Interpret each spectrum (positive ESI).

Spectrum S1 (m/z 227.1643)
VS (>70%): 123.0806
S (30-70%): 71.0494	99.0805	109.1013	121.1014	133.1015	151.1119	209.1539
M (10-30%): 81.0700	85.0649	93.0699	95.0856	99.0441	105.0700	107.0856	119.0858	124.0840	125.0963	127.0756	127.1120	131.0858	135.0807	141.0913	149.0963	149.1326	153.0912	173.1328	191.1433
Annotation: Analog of 7-methylidene-10-oxo-4-propan-2-ylundec-5-enoic acid (C=C(C=CC(CCC(=O)O)C(C)C)CCC(C)=O); mass difference -26.0157, -C2H2. (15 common, 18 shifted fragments) So [M+H]+ of C13H22O3. Treat the relationship as a lead only. Eluted at 162 s.
Annotated peaks: 71.0494 C4H7O+ | 81.0700 C6H9+ | 85.0649 C5H9O+ | 93.0699 C7H9+ | 95.0856 C7H11+ | 99.0441 C5H7O2+ | 105.0700 C8H9+ | 107.0856 C8H11+ | 109.1013 C8H13+ | 119.0858 C9H11+ | 121.1014 C9H13+ | 123.0806 C8H11O+ | 127.0756 C7H11O2+ | 127.1120 C8H15O+ | 131.0858 C10H11+ (loss of C3H12O3) | 133.1015 C10H13+ (loss of C3H10O3) | 141.0913 C8H13O2+ (loss of C5H10O) | 149.0963 C10H13O+ (loss of C3H10O2) | 149.1326 C11H17+ (loss of C2H6O3) | 151.1119 C10H15O+ (loss of C3H8O2) | 153.0912 C9H13O2+ (loss of C4H10O) | 173.1328 C13H17+ (loss of 3 H2O) | 191.1433 C13H19O+ (loss of 2 H2O) | 209.1539 C13H21O2+ (loss of H2O)

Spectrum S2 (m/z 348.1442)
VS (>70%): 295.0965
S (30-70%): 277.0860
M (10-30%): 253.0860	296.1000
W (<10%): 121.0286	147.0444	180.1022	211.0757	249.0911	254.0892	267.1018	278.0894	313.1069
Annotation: Composition C18H22NO6+; not identified further. Confidence 0.99. Eluted at 180 s.
Annotated peaks: 121.0286 C7H5O2+ | 253.0860 C16H13O3+ (loss of C2H9NO3) | 267.1018 C17H15O3+ (loss of CH7NO3) | 277.0860 C18H13O3+ (loss of H9NO3) | 295.0965 C18H15O4+ (loss of 2 H2O + NH3) | 313.1069 C18H17O5+ (loss of H2O + NH3)

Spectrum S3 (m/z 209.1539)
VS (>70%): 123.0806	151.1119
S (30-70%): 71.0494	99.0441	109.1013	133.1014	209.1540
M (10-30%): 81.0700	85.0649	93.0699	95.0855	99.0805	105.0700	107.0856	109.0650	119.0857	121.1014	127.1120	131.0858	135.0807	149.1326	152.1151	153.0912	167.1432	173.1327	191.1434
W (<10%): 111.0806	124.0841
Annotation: Composition C13H21O2+; not identified further. Confidence 1.00. Eluted at 173 s.
Annotated peaks: 71.0494 C4H7O+ | 81.0700 C6H9+ | 85.0649 C5H9O+ | 93.0699 C7H9+ | 95.0855 C7H11+ | 99.0441 C5H7O2+ | 99.0805 C6H11O+ | 105.0700 C8H9+ | 107.0856 C8H11+ | 109.0650 C7H9O+ | 109.1013 C8H13+ | 111.0806 C7H11O+ (loss of C6H10O) | 119.0857 C9H11+ (loss of C4H10O2) | 121.1014 C9H13+ (loss of C4H8O2) | 123.0806 C8H11O+ (loss of C5H10O) | 127.1120 C8H15O+ (loss of C5H6O) | 131.0858 C10H11+ (loss of C3H10O2) | 133.1014 C10H13+ (loss of C3H8O2) | 135.0807 C9H11O+ (loss of C4H10O) | 149.1326 C11H17+ (loss of C2H4O2) | 151.1119 C10H15O+ (loss of C3H6O) | 153.0912 C9H13O2+ (loss of C4H8) | 167.1432 C11H19O+ (loss of C2H2O) | 173.1327 C13H17+ (loss of 2 H2O) | 191.1434 C13H19O+ (loss of H2O) | 209.1540 C13H21O2+ precursor

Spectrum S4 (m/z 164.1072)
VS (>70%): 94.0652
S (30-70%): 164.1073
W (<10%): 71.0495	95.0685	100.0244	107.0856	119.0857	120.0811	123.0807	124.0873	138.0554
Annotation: Ion C10H14NO+, likely [M+H]+ of C10H13NO; structure open. Confidence 0.97. Eluted at 209 s.
Annotated peaks: 71.0495 C4H7O+ (loss of C6H7N) | 94.0652 C6H8N+ (loss of C4H6O) | 120.0811 C8H10N+ (loss of C2H4O) | 164.1073 C10H14NO+ precursor

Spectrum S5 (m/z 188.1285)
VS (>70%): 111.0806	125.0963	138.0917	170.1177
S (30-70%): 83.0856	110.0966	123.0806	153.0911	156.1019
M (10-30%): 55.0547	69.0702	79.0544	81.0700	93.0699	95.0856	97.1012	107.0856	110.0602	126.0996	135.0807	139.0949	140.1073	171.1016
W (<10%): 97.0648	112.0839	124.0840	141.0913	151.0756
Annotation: Composition C9H18NO3+; not identified further. Confidence 0.96. Eluted at 150 s.
Annotated peaks: 55.0547 C4H7+ | 69.0702 C5H9+ | 79.0544 C6H7+ | 81.0700 C6H9+ | 83.0856 C6H11+ | 93.0699 C7H9+ (loss of C2H9NO3) | 95.0856 C7H11+ (loss of C2H7NO3) | 97.0648 C6H9O+ (loss of C3H9NO2) | 97.1012 C7H13+ (loss of C2H5NO3) | 107.0856 C8H11+ (loss of CH7NO3) | 110.0602 C6H8NO+ (loss of C3H10O2) | 110.0966 C7H12N+ (loss of C2H6O3) | 111.0806 C7H11O+ (loss of C2H7NO2) | 123.0806 C8H11O+ (loss of CH7NO2) | 125.0963 C8H13O+ (loss of CH5NO2) | 135.0807 C9H11O+ (loss of 2 H2O + NH3) | 138.0917 C8H12NO+ (loss of CH6O2) | 140.1073 C8H14NO+ (loss of CH4O2) | 141.0913 C8H13O2+ (loss of CH5NO) | 153.0911 C9H13O2+ (loss of H2O + NH3) | 156.1019 C8H14NO2+ (loss of CH4O) | 170.1177 C9H16NO2+ (loss of H2O) | 171.1016 C9H15O3+ (loss of NH3)

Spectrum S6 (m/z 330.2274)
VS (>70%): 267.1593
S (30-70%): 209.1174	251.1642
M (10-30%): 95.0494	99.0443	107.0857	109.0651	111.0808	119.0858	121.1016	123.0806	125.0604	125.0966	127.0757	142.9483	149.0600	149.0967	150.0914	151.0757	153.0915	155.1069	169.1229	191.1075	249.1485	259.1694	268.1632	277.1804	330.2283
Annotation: Composition C17H32NO5+; not identified further. Confidence 0.95. Eluted at 181 s.
Annotated peaks: 95.0494 C6H7O+ | 99.0443 C5H7O2+ | 107.0857 C8H11+ | 109.0651 C7H9O+ | 111.0808 C7H11O+ | 119.0858 C9H11+ | 121.1016 C9H13+ | 123.0806 C8H11O+ | 125.0604 C7H9O2+ | 125.0966 C8H13O+ | 127.0757 C7H11O2+ | 149.0600 C9H9O2+ | 149.0967 C10H13O+ | 150.0914 C9H12NO+ | 151.0757 C9H11O2+ | 153.0915 C9H13O2+ | 155.1069 C9H15O2+ | 169.1229 C10H17O2+ | 249.1485 C15H21O3+ (loss of C2H11NO2) | 251.1642 C15H23O3+ (loss of C2H9NO2) | 259.1694 C17H23O2+ (loss of H9NO3) | 267.1593 C15H23O4+ (loss of C2H9NO) | 277.1804 C17H25O3+ (loss of 2 H2O + NH3) | 330.2283 C17H32NO5+ precursor

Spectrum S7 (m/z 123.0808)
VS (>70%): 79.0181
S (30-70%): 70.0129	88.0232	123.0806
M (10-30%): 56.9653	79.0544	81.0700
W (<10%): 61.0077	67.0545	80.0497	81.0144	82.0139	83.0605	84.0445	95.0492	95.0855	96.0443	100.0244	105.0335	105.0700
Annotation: Ion C8H11O+, likely [M+H]+ of C8H10O; structure open. Confidence 0.98. Eluted at 199 s.
Annotated peaks: 67.0545 C5H7+ (loss of C3H4O) | 79.0181 C5H3O+ (loss of C3H8) | 79.0544 C6H7+ (loss of C2H4O) | 81.0700 C6H9+ (loss of C2H2O) | 95.0492 C6H7O+ (loss of C2H4) | 95.0855 C7H11+ (loss of CO) | 123.0806 C8H11O+ precursor

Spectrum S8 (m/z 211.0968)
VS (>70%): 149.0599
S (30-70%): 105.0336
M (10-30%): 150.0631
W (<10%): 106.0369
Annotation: Ion C11H15O4+, likely [M+H]+ of C11H14O4; structure open. Confidence 1.00. Eluted at 194 s.
Candidates for C11H14O4 [M+H]+, with the chance of each: 2-(2-Hydroxyethoxy)ethyl benzoate, O=C(OCCOCCO)c1ccccc1 0.54 | none of these 0.46
Annotated peaks: 105.0336 C7H5O+ | 149.0599 C9H9O2+ (loss of C2H6O2)

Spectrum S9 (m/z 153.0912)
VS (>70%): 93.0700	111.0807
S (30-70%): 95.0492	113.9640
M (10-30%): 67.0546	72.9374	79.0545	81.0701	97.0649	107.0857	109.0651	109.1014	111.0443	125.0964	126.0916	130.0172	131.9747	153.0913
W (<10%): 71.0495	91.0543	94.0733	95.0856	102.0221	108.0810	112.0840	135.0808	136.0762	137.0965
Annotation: Composition C9H13O2+; not identified further. Confidence 0.99. Eluted at 145 s.
Annotated peaks: 67.0546 C5H7+ (loss of C4H6O2) | 71.0495 C4H7O+ (loss of C5H6O) | 79.0545 C6H7+ (loss of C3H6O2) | 81.0701 C6H9+ (loss of C3H4O2) | 91.0543 C7H7+ (loss of C2H6O2) | 93.0700 C7H9+ (loss of C2H4O2) | 95.0492 C6H7O+ (loss of C3H6O) | 95.0856 C7H11+ (loss of C2H2O2) | 97.0649 C6H9O+ (loss of C3H4O) | 107.0857 C8H11+ (loss of CH2O2) | 109.0651 C7H9O+ (loss of C2H4O) | 109.1014 C8H13+ (loss of CO2) | 111.0443 C6H7O2+ (loss of C3H6) | 111.0807 C7H11O+ (loss of C2H2O) | 125.0964 C8H13O+ (loss of CO) | 135.0808 C9H11O+ (loss of H2O) | 153.0913 C9H13O2+ precursor

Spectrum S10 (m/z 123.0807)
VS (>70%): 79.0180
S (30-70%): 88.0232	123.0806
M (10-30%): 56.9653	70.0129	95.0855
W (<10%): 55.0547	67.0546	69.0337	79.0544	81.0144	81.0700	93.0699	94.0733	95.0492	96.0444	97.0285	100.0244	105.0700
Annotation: Composition C8H11O+; not identified further. May be an in-source fragment. Confidence 1.00. Eluted at 154 s.
Annotated peaks: 67.0546 C5H7+ (loss of C3H4O) | 79.0180 C5H3O+ (loss of C3H8) | 79.0544 C6H7+ (loss of C2H4O) | 81.0700 C6H9+ (loss of C2H2O) | 95.0492 C6H7O+ (loss of C2H4) | 95.0855 C7H11+ (loss of CO) | 123.0806 C8H11O+ precursor

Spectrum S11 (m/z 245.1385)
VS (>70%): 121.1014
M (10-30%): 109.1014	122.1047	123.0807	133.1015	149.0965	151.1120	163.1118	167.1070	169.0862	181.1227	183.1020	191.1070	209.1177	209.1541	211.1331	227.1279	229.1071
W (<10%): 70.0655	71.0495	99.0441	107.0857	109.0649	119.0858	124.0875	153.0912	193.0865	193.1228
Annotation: Ion C12H21O5+, likely [M+H]+ of C12H20O5; structure open. Confidence 0.94. Eluted at 157 s.
Annotated peaks: 71.0495 C4H7O+ | 99.0441 C5H7O2+ | 107.0857 C8H11+ | 109.0649 C7H9O+ | 109.1014 C8H13+ | 119.0858 C9H11+ | 121.1014 C9H13+ | 123.0807 C8H11O+ | 133.1015 C10H13+ | 149.0965 C10H13O+ (loss of C2H8O4) | 151.1120 C10H15O+ (loss of C2H6O4) | 153.0912 C9H13O2+ (loss of C3H8O3) | 163.1118 C11H15O+ (loss of CH6O4) | 167.1070 C10H15O2+ (loss of C2H6O3) | 169.0862 C9H13O3+ (loss of C3H8O2) | 181.1227 C11H17O2+ (loss of CH2O2 + H2O) | 183.1020 C10H15O3+ (loss of C2H6O2) | 191.1070 C12H15O2+ (loss of 3 H2O) | 193.0865 C11H13O3+ (loss of CH8O2) | 209.1177 C12H17O3+ (loss of 2 H2O) | 227.1279 C12H19O4+ (loss of H2O) | 229.1071 C11H17O5+ (loss of CH4)

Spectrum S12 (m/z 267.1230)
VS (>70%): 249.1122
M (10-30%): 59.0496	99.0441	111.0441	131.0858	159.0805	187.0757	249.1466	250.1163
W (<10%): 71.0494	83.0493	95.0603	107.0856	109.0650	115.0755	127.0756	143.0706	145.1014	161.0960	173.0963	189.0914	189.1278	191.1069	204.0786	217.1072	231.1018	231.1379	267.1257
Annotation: Composition C14H19O5+; not identified further. Confidence 1.00. Eluted at 169 s.
Annotated peaks: 59.0496 C3H7O+ | 71.0494 C4H7O+ | 83.0493 C5H7O+ | 99.0441 C5H7O2+ | 107.0856 C8H11+ | 109.0650 C7H9O+ | 111.0441 C6H7O2+ | 115.0755 C6H11O2+ | 127.0756 C7H11O2+ | 131.0858 C10H11+ | 143.0706 C7H11O3+ | 145.1014 C11H13+ | 159.0805 C11H11O+ | 161.0960 C11H13O+ | 173.0963 C12H13O+ (loss of C2H6O4) | 187.0757 C12H11O2+ (loss of C2H8O3) | 189.0914 C12H13O2+ (loss of C2H6O3) | 189.1278 C13H17O+ (loss of CH2O4) | 191.1069 C12H15O2+ (loss of C2H4O3) | 217.1072 C10H17O5+ (loss of C4H2) | 231.1018 C14H15O3+ (loss of 2 H2O) | 249.1122 C14H17O4+ (loss of H2O) | 267.1257 C14H19O5+ precursor

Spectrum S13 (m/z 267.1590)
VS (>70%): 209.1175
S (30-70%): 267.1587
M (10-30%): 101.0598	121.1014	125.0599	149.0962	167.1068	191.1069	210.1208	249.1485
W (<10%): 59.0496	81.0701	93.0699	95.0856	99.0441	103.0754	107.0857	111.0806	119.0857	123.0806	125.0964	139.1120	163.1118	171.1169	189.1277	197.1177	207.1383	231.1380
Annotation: Composition C15H23O4+; not identified further. Confidence 1.00. Eluted at 180 s.
Annotated peaks: 59.0496 C3H7O+ | 81.0701 C6H9+ | 93.0699 C7H9+ | 95.0856 C7H11+ | 99.0441 C5H7O2+ | 101.0598 C5H9O2+ | 103.0754 C5H11O2+ | 107.0857 C8H11+ | 111.0806 C7H11O+ | 119.0857 C9H11+ | 121.1014 C9H13+ | 123.0806 C8H11O+ | 125.0599 C7H9O2+ | 125.0964 C8H13O+ | 139.1120 C9H15O+ | 149.0962 C10H13O+ | 163.1118 C11H15O+ | 167.1068 C10H15O2+ | 171.1169 C13H15+ (loss of C2H8O4) | 189.1277 C13H17O+ (loss of C2H6O3) | 191.1069 C12H15O2+ (loss of C3H8O2) | 197.1177 C11H17O3+ (loss of C4H6O) | 207.1383 C13H19O2+ (loss of C2H4O2) | 209.1175 C12H17O3+ (loss of C3H6O) | 231.1380 C15H19O2+ (loss of 2 H2O) | 249.1485 C15H21O3+ (loss of H2O) | 267.1587 C15H23O4+ precursor

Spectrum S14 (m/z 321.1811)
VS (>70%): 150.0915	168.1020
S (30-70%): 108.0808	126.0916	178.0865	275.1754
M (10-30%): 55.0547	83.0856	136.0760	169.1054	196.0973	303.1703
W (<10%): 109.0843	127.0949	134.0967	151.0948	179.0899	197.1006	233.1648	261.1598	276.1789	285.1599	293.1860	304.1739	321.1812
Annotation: Ion C17H25N2O4+, likely [M+H]+ of C17H24N2O4; structure open. Confidence 0.92. Eluted at 200 s.
Annotated peaks: 55.0547 C4H7+ | 83.0856 C6H11+ | 108.0808 C7H10N+ | 126.0916 C7H12NO+ | 134.0967 C9H12N+ | 136.0760 C8H10NO+ | 150.0915 C9H12NO+ | 168.1020 C9H14NO2+ | 178.0865 C10H12NO2+ | 196.0973 C10H14NO3+ | 233.1648 C14H21N2O+ (loss of C3H4O3) | 261.1598 C15H21N2O2+ (loss of C2H4O2) | 275.1754 C16H23N2O2+ (loss of CH2O2) | 293.1860 C16H25N2O3+ (loss of CO) | 303.1703 C17H23N2O3+ (loss of H2O) | 321.1812 C17H25N2O4+ precursor

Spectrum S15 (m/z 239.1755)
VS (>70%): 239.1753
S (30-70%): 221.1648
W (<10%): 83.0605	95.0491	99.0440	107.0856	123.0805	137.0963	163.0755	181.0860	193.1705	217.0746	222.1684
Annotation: Ion C13H23N2O2+, likely [M+H]+ of C13H22N2O2; structure open. Confidence 0.72. Eluted at 161 s.
Candidates for C13H22N2O2 [M+H]+, with the chance of each: 10-(1H-imidazol-5-yl)decanoic acid, O=C(O)CCCCCCCCCc1cnc[nH]1 0.23 | 9-(1-methylimidazol-2-yl)nonanoic acid, Cn1ccnc1CCCCCCCCC(=O)O 0.03 | none of these 0.74
Annotated peaks: 83.0605 C4H7N2+ | 95.0491 C6H7O+ | 99.0440 C5H7O2+ | 123.0805 C8H11O+ | 137.0963 C9H13O+ | 193.1705 C12H21N2+ (loss of CH2O2) | 221.1648 C13H21N2O+ (loss of H2O) | 239.1753 C13H23N2O2+ precursor

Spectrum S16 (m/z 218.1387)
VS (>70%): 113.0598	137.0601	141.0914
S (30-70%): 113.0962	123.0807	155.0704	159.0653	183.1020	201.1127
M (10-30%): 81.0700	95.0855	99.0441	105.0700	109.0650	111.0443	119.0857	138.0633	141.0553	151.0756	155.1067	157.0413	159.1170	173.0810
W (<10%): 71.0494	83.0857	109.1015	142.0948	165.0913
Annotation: Composition C10H20NO4+; not identified further. Confidence 1.00. Eluted at 199 s.
Annotated peaks: 71.0494 C4H7O+ | 81.0700 C6H9+ | 83.0857 C6H11+ | 95.0855 C7H11+ | 99.0441 C5H7O2+ | 105.0700 C8H9+ | 109.0650 C7H9O+ | 109.1015 C8H13+ | 111.0443 C6H7O2+ | 113.0598 C6H9O2+ | 113.0962 C7H13O+ | 119.0857 C9H11+ (loss of CH9NO4) | 123.0807 C8H11O+ (loss of C2H9NO3) | 137.0601 C8H9O2+ (loss of C2H11NO2) | 141.0553 C7H9O3+ (loss of C3H11NO) | 141.0914 C8H13O2+ (loss of C2H7NO2) | 151.0756 C9H11O2+ (loss of CH9NO2) | 155.0704 C8H11O3+ (loss of C2H9NO) | 155.1067 C9H15O2+ (loss of CH5NO2) | 159.0653 C7H11O4+ (loss of C3H9N) | 165.0913 C10H13O2+ (loss of 2 H2O + NH3) | 173.0810 C8H13O4+ (loss of C2H7N) | 183.1020 C10H15O3+ (loss of H2O + NH3) | 201.1127 C10H17O4+ (loss of NH3)

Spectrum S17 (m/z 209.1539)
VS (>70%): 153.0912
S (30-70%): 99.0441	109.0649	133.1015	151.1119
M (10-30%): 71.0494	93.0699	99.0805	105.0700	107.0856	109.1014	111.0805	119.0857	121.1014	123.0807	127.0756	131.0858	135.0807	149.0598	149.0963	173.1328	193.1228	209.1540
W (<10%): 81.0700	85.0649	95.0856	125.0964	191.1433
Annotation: Composition C13H21O2+; not identified further. Confidence 0.99. Eluted at 151 s.
Annotated peaks: 71.0494 C4H7O+ | 81.0700 C6H9+ | 85.0649 C5H9O+ | 93.0699 C7H9+ | 95.0856 C7H11+ | 99.0441 C5H7O2+ | 99.0805 C6H11O+ | 105.0700 C8H9+ | 107.0856 C8H11+ | 109.0649 C7H9O+ | 109.1014 C8H13+ | 111.0805 C7H11O+ (loss of C6H10O) | 119.0857 C9H11+ (loss of C4H10O2) | 121.1014 C9H13+ (loss of C4H8O2) | 123.0807 C8H11O+ (loss of C5H10O) | 125.0964 C8H13O+ (loss of C5H8O) | 127.0756 C7H11O2+ (loss of C6H10) | 131.0858 C10H11+ (loss of C3H10O2) | 133.1015 C10H13+ (loss of C3H8O2) | 135.0807 C9H11O+ (loss of C4H10O) | 149.0963 C10H13O+ (loss of C3H8O) | 151.1119 C10H15O+ (loss of C3H6O) | 153.0912 C9H13O2+ (loss of C4H8) | 173.1328 C13H17+ (loss of 2 H2O) | 191.1433 C13H19O+ (loss of H2O) | 193.1228 C12H17O2+ (loss of CH4) | 209.1540 C13H21O2+ precursor

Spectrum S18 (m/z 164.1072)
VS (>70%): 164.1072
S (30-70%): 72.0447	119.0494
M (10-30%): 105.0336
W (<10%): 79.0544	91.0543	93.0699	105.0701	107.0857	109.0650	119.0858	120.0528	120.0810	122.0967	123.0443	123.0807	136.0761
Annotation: Ion C10H14NO+, likely [M+H]+ of C10H13NO; structure open. Confidence 0.99. Eluted at 193 s.
Annotated peaks: 72.0447 C3H6NO+ (loss of C7H8) | 93.0699 C7H9+ (loss of C3H5NO) | 105.0336 C7H5O+ (loss of C3H9N) | 105.0701 C8H9+ (loss of C2H5NO) | 119.0494 C8H7O+ (loss of C2H7N) | 120.0810 C8H10N+ (loss of C2H4O) | 122.0967 C8H12N+ (loss of C2H2O) | 136.0761 C8H10NO+ (loss of C2H4) | 164.1072 C10H14NO+ precursor

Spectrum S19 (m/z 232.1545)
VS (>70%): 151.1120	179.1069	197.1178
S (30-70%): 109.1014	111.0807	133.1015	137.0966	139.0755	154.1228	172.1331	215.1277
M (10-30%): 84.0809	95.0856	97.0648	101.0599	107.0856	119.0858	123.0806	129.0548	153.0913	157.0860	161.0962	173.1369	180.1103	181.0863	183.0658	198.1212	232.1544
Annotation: Composition C11H22NO4+; not identified further. Confidence 1.00. Eluted at 146 s.
Annotated peaks: 95.0856 C7H11+ | 97.0648 C6H9O+ | 101.0599 C5H9O2+ | 107.0856 C8H11+ | 109.1014 C8H13+ | 111.0807 C7H11O+ | 119.0858 C9H11+ | 123.0806 C8H11O+ | 129.0548 C6H9O3+ | 133.1015 C10H13+ (loss of CH9NO4) | 137.0966 C9H13O+ (loss of C2H9NO3) | 139.0755 C8H11O2+ (loss of C3H11NO2) | 151.1120 C10H15O+ (loss of CH7NO3) | 153.0913 C9H13O2+ (loss of C2H9NO2) | 154.1228 C9H16NO+ (loss of C2H6O3) | 157.0860 C8H13O3+ (loss of C3H9NO) | 161.0962 C11H13O+ (loss of H9NO3) | 172.1331 C9H18NO2+ (loss of C2H4O2) | 179.1069 C11H15O2+ (loss of 2 H2O + NH3) | 197.1178 C11H17O3+ (loss of H2O + NH3) | 215.1277 C11H19O4+ (loss of NH3) | 232.1544 C11H22NO4+ precursor

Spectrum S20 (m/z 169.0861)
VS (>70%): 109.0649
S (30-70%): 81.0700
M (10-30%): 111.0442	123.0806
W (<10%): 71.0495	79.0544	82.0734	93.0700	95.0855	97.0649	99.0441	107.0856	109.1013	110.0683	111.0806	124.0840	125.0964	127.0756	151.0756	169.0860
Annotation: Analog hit: 4-hydroxy-3-methylbenzoic acid | Cc1cc(C(=O)O)ccc1O | [M+H]+ | delta +16.0313 | +CH4. 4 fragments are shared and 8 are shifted. So [M+H]+ of C9H12O3. The link is tentative. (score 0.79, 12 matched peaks). Eluted at 143 s.
Annotated peaks: 71.0495 C4H7O+ (loss of C5H6O2) | 79.0544 C6H7+ (loss of C3H6O3) | 81.0700 C6H9+ (loss of C3H4O3) | 93.0700 C7H9+ (loss of C2H4O3) | 95.0855 C7H11+ (loss of C2H2O3) | 107.0856 C8H11+ (loss of CH2O3) | 109.0649 C7H9O+ (loss of C2H4O2) | 111.0442 C6H7O2+ (loss of C3H6O) | 111.0806 C7H11O+ (loss of C2H2O2) | 123.0806 C8H11O+ (loss of CH2O2) | 125.0964 C8H13O+ (loss of CO2) | 127.0756 C7H11O2+ (loss of C2H2O) | 151.0756 C9H11O2+ (loss of H2O) | 169.0860 C9H13O3+ precursor
